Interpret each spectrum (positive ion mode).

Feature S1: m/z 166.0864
103.054 / 4.3 C8H7+ (loss of CH5NO2)
107.049 / 1.7
120.081 / 100.0 C8H10N+ (loss of CH2O2)
121.084 / 13.2
124.087 / 3.4
131.049 / 3.0
139.123 / 2.1
166.086 / 3.7 C9H12NO2+ precursor
ID: Ion formula C9H12NO2+; adduct and structure open. May be an in-source fragment. Observed at 301 s.

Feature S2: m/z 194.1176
89.060 / 2.6
102.022 / 1.2
107.001 / 0.5
107.049 / 3.1 C7H7O+ (loss of C4H9NO)
112.006 / 1.3
130.017 / 12.0
135.044 / 45.6 C8H7O2+ (loss of C3H9N)
136.047 / 4.7
148.027 / 2.5
148.096 / 0.8
194.117 / 100.0 C11H16NO2+ precursor
ID: Ion formula C11H16NO2+; adduct and structure open. Observed at 337 s.

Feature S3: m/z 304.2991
91.054 / 38.0 C7H7+
141.963 / 3.6
151.075 / 3.5
188.849 / 4.4
212.238 / 28.4 C14H30N+ (loss of C7H8)
304.300 / 100.0 C21H38N+ precursor
ID: Ion formula C21H38N+; adduct and structure open. Likely class: Benzene and substituted derivatives. Observed at 235 s.

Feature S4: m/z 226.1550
84.045 / 50.3 C4H6NO+ (loss of C7H14N2O)
84.081 / 5.1 C5H10N+ (loss of C6H10N2O2)
106.062 / 4.0
110.071 / 6.5 C5H8N3+ (loss of C6H12O2)
116.071 / 100.0 C5H10NO2+ (loss of C6H10N2)
117.980 / 5.4
125.071 / 7.9 C6H9N2O+ (loss of C5H11NO)
161.970 / 14.8
170.082 / 5.3
181.098 / 15.0 C9H13N2O2+ (loss of C2H7N)
209.093 / 8.3
209.129 / 97.9 C11H17N2O2+ (loss of NH3)
210.132 / 9.3
226.155 / 60.6 C11H20N3O2+ precursor
ID: Ion formula C11H20N3O2+; adduct and structure open. Observed at 291 s.

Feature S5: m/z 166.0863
103.054 / 3.8
120.081 / 100.0 C8H10N+ phenylalanine immonium
121.084 / 14.5
124.087 / 8.1
125.071 / 1.9
131.050 / 1.8
139.123 / 1.5
166.086 / 5.1 C9H12NO2+ precursor
ID: Best structure, with high confidence: Phenylalanine, NC(Cc1ccccc1)C(=O)O (C9H11NO2, [M+H]+). Observed at 332 s.
Structure candidates for C9H11NO2 [M+H]+, most likely first: 0.92 Phenylalanine, NC(Cc1ccccc1)C(=O)O; 0.08 none of these

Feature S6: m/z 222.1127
91.054 / 15.3 C7H7+ (loss of C5H9NO3)
96.971 / 1.0
107.049 / 1.9
112.967 / 1.8
118.041 / 3.2
119.049 / 52.3 C8H7O+ (loss of C4H9NO2)
120.052 / 5.2
130.977 / 1.1
135.044 / 15.5 C8H7O2+ (loss of C4H9NO)
136.048 / 0.9
140.962 / 3.1
147.949 / 0.8
158.972 / 3.1
162.129 / 0.8
163.039 / 13.4 C9H7O3+ (loss of C3H9N)
164.042 / 1.2
178.123 / 48.8 C11H16NO+ (loss of CO2)
179.126 / 7.0
204.139 / 4.3
205.091 / 0.8
222.113 / 100.0 C12H16NO3+ precursor
ID: Ion formula C12H16NO3+; adduct and structure open. Observed at 344 s.

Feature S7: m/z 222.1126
91.054 / 15.0 C7H7+ (loss of C5H9NO3)
107.049 / 0.9
112.966 / 0.6
118.041 / 3.7
119.049 / 48.6 C8H7O+ (loss of C4H9NO2)
120.052 / 6.2
135.044 / 14.8 C8H7O2+ (loss of C4H9NO)
136.047 / 0.8
158.973 / 0.8
163.039 / 10.3 C9H7O3+ (loss of C3H9N)
164.106 / 0.8
177.186 / 0.5
178.123 / 50.2 C11H16NO+ (loss of CO2)
179.126 / 7.9
204.139 / 3.4
222.113 / 100.0 C12H16NO3+ precursor
ID: Ion formula C12H16NO3+; adduct and structure open. Observed at 313 s.

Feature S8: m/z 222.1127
91.054 / 3.5 C7H7+ (loss of C5H9NO3)
111.969 / 3.0
117.918 / 2.4
119.049 / 24.9 C8H7O+ (loss of C4H9NO2)
120.081 / 100.0 C8H10N+ (loss of C4H6O3)
135.044 / 8.9 C8H7O2+ (loss of C4H9NO)
135.172 / 2.4
140.962 / 2.8
155.927 / 2.2
158.972 / 3.3
163.039 / 3.3 C9H7O3+ (loss of C3H9N)
164.107 / 2.8
165.056 / 2.3 C9H9O3+ (loss of C3H7N)
166.086 / 48.4 C9H12NO2+ (loss of C3H4O)
177.102 / 9.4
178.123 / 17.1 C11H16NO+ (loss of CO2)
179.127 / 3.1
204.139 / 10.9
222.112 / 49.6 C12H16NO3+ precursor
ID: Level 3: C12H15NO3 | [M+H]+ | CCC(=O)NC(Cc1ccccc1)C(=O)O or isomer. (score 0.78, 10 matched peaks). Observed at 298 s.

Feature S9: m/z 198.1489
86.091 / 4.0
91.931 / 4.2
98.060 / 3.3
98.096 / 7.9 C6H12N+ (loss of C5H8O2)
100.076 / 16.0 C5H10NO+ (loss of C6H10O)
101.060 / 7.2 C5H9O2+ (loss of C6H11N)
121.101 / 17.6 C9H13+ (loss of C2H7NO2)
122.097 / 6.5 C8H12N+ (loss of C3H8O2)
123.080 / 100.0 C8H11O+ (loss of C3H9NO)
124.084 / 7.4
125.096 / 5.5 C8H13O+ (loss of C3H7NO)
129.979 / 4.5
141.091 / 6.8 C8H13O2+ (loss of C3H7N)
158.190 / 3.6
163.112 / 20.0 C11H15O+ (loss of H2O + NH3)
181.122 / 25.0 C11H17O2+ (loss of NH3)
198.149 / 89.2 C11H20NO2+ precursor
ID: Ion formula C11H20NO2+; adduct and structure open. Observed at 228 s.

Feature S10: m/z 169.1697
96.081 / 5.2 C6H10N+ (loss of C4H11N)
97.028 / 3.1
98.097 / 4.9 C6H12N+ (loss of C4H9N)
124.112 / 100.0 C8H14N+ (loss of C2H7N)
125.107 / 41.7 C7H13N2+ (loss of C3H8)
125.115 / 9.5
126.127 / 39.5 C8H16N+ (loss of C2H5N)
139.123 / 3.9
140.131 / 18.4
140.878 / 3.5
149.879 / 3.0
153.091 / 4.8
167.155 / 5.0
169.170 / 42.1 C10H21N2+ precursor
ID: C10H21N2+; most likely C10H20N2 as [M+H]+. No structure assigned. Observed at 250 s.

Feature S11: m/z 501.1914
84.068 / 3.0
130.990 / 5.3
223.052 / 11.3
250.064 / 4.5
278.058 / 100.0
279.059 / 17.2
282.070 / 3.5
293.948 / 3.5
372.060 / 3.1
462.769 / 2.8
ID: No confident match or formula. Observed at 260 s.

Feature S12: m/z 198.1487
98.096 / 10.3 C6H12N+ (loss of C5H8O2)
99.080 / 3.3
100.076 / 6.5 C5H10NO+ (loss of C6H10O)
101.060 / 11.4 C5H9O2+ (loss of C6H11N)
121.101 / 22.4 C9H13+ (loss of C2H7NO2)
122.096 / 11.0 C8H12N+ (loss of C3H8O2)
123.080 / 100.0 C8H11O+ (loss of C3H9NO)
124.084 / 13.8
129.979 / 4.7
140.071 / 2.7
141.091 / 6.4 C8H13O2+ (loss of C3H7N)
181.122 / 23.9 C11H17O2+ (loss of NH3)
198.149 / 51.1 C11H20NO2+ precursor
ID: Ion formula C11H20NO2+; adduct and structure open. Observed at 213 s.

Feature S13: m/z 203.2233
84.081 / 11.2 C5H10N+ (loss of C5H17N3)
85.084 / 1.0
112.112 / 87.3
113.115 / 8.4
129.139 / 100.0 C7H17N2+ (loss of C3H10N2)
130.142 / 12.1
203.223 / 15.1 C10H27N4+ precursor
ID: [M+H]+ of C10H26N4: Spermine, NCCCNCCCCNCCCN, or an isomer much like it. Observed at 261 s.
Structure candidates for C10H26N4 [M+H]+, most likely first: 0.47 Spermine, NCCCNCCCCNCCCN; 0.53 none of these

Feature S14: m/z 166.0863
75.027 / 1.8
84.960 / 6.6
102.055 / 2.0
102.970 / 1.6
103.054 / 4.8 C8H7+ (loss of CH5NO2)
120.081 / 100.0 C8H10N+ phenylalanine immonium
121.084 / 14.7
124.087 / 6.8
125.071 / 2.0
131.049 / 3.2
149.026 / 2.5
166.086 / 4.4 C9H12NO2+ precursor
ID: Best structure, with high confidence: Phenylalanine, NC(Cc1ccccc1)C(=O)O (C9H11NO2, [M+H]+). Observed at 347 s.
Structure candidates for C9H11NO2 [M+H]+, most likely first: 0.91 Phenylalanine, NC(Cc1ccccc1)C(=O)O; 0.09 none of these

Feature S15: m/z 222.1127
91.054 / 13.7 C7H7+ (loss of C5H9NO3)
112.967 / 0.9
118.041 / 4.4
119.049 / 49.0 C8H7O+ (loss of C4H9NO2)
120.052 / 5.7
135.044 / 14.9 C8H7O2+ (loss of C4H9NO)
136.048 / 1.2
139.964 / 0.9
140.961 / 1.2
158.972 / 1.5
162.128 / 1.7
163.039 / 11.0 C9H7O3+ (loss of C3H9N)
164.043 / 1.2
178.123 / 46.3 C11H16NO+ (loss of CO2)
179.126 / 7.9
194.116 / 0.8
204.139 / 4.4
205.141 / 0.9
218.009 / 0.9
222.113 / 100.0 C12H16NO3+ precursor
ID: Ion formula C12H16NO3+; adduct and structure open. Observed at 328 s.

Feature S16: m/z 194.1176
89.060 / 1.8
107.049 / 3.7 C7H7O+ (loss of C4H9NO)
130.017 / 1.0
135.044 / 48.2 C8H7O2+ (loss of C3H9N)
136.048 / 5.0
194.118 / 100.0 C11H16NO2+ precursor
ID: Ion formula C11H16NO2+; adduct and structure open. Observed at 322 s.

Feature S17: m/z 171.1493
77.935 / 1.7
83.085 / 3.1
89.071 / 18.8 C3H9N2O+ (loss of C6H10)
100.112 / 100.0 C6H14N+ (loss of C3H5NO)
101.115 / 7.6
114.091 / 7.1 C6H12NO+ (loss of C3H7N)
117.926 / 1.9
128.143 / 2.8
130.050 / 1.9
148.977 / 25.2
154.123 / 3.6
164.799 / 1.6
171.149 / 35.5 C9H19N2O+ precursor
ID: C9H19N2O+; most likely C9H18N2O as [M+H]+. No structure assigned. Observed at 242 s.
Structure candidates for C9H18N2O [M+H]+, most likely first: 0.12 2-amino-N-cyclohexylpropanamide, CC(N)C(=O)NC1CCCCC1; 0.11 1-Cyclohexyl-3-ethylurea, CCNC(=O)NC1CCCCC1; 0.77 none of these

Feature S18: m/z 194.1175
89.060 / 19.9
116.968 / 2.3
133.085 / 3.7
135.044 / 39.9 C8H7O2+ (loss of C3H9N)
136.048 / 3.5
178.051 / 2.9
194.117 / 100.0 C11H16NO2+ precursor
ID: Ion formula C11H16NO2+; adduct and structure open. Observed at 307 s.

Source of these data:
Source: Homo sapiens
Acquired on: Q Exactive
Extract: methanol, then water/methanol 4:1
Treatment: tobramycin
Method: HILIC positive DDA Q Exactive
Aspergillus reads: absent
Clinical group: cystic fibrosis
Material: sputum
Study: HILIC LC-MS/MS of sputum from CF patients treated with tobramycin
